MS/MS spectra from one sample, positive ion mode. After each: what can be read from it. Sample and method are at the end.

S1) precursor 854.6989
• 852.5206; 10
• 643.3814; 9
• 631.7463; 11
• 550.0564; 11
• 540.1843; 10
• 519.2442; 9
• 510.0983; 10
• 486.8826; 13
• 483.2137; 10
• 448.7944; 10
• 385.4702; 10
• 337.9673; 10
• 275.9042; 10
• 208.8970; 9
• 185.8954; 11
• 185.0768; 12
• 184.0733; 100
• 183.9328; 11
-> ether phosphatidylcholine; PC O-42:3; C50H96NO7P; [M+H]+. Eluted at 8.8 min.
Assigned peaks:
  184.0733 = C5H15NO4P+

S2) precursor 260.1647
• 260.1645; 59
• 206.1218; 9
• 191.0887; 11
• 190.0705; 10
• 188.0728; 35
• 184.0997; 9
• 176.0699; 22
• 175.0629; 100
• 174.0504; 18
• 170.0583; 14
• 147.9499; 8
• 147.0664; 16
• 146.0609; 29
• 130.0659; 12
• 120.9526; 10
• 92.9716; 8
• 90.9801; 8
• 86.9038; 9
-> C16H22NO2+; most likely C16H21NO2 as [M+H]+. No structure assigned. Likely class: Quinolines and derivatives. Eluted at 11.8 min.
Assigned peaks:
  260.1645 = C16H22NO2+ (precursor)
  176.0699 = C10H10NO2+
  146.0609 = C9H8NO+
  130.0659 = C9H8N+
Chance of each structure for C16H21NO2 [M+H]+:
  2-heptyl-3-hydroxy-4(1H)-Quinolone, CCCCCCCc1nc2ccccc2c(O)c1O 21%
  none of these 79%

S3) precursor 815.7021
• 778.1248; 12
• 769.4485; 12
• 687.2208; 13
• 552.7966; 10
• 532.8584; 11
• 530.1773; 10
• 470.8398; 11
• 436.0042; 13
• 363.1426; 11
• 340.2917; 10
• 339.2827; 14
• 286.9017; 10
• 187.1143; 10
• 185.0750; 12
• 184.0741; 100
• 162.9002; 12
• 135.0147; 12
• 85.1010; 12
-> Level 3: SM 42:1;O2 | C47H95N2O6P | [M+H]+. Sum composition; the individual chains are not resolved. Eluted at 8.5 min.
Assigned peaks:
  85.1010 = C6H13+

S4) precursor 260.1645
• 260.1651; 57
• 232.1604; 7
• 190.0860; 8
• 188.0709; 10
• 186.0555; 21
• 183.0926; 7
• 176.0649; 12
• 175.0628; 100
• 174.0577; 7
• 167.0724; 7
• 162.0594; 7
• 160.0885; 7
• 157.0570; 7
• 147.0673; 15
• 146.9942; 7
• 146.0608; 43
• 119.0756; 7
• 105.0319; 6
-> C16H22NO2+; most likely C16H21NO2 as [M+H]+. No structure assigned. Eluted at 11.2 min.
Assigned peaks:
  260.1651 = C16H22NO2+ (precursor)
  190.0860 = C11H12NO2+
  188.0709 = C11H10NO2+
  146.0608 = C9H8NO+
  105.0319 = C7H5O+
Chance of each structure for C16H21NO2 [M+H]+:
  2-heptyl-3-hydroxy-4(1H)-Quinolone, CCCCCCCc1nc2ccccc2c(O)c1O 20%
  none of these 80%

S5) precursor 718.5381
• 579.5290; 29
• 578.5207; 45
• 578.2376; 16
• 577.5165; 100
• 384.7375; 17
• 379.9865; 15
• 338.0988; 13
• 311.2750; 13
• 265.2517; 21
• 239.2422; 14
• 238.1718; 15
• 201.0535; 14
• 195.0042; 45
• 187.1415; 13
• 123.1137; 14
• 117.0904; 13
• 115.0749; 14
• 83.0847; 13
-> PE 34:1, C39H76NO8P, [M+H]+; phosphatidylethanolamine by its class-specific fragments. Eluted at 9.6 min.
Assigned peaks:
  577.5165 = C37H69O4+
  265.2517 = C18H33O+
  201.0535 = C12H9O3+
  195.0042 = C5H8O6P+
  117.0904 = C6H13O2+
  115.0749 = C6H11O2+
  83.0847 = C6H11+

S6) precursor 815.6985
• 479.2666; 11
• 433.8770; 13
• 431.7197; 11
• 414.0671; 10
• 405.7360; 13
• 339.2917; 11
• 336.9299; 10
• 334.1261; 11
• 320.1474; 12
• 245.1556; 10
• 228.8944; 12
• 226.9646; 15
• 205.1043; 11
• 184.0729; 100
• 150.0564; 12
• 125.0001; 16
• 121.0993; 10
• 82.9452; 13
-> SM 42:1;O2, C47H95N2O6P, [M+H]+; sphingomyelin by its class-specific fragments. Eluted at 9.2 min.
Assigned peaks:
  184.0729 = C5H15NO4P+
  125.0001 = C2H6O4P+

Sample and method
Instrument: maXis
Run type: blank
Project: CF Strains Todd Hewitt Agar
Accession: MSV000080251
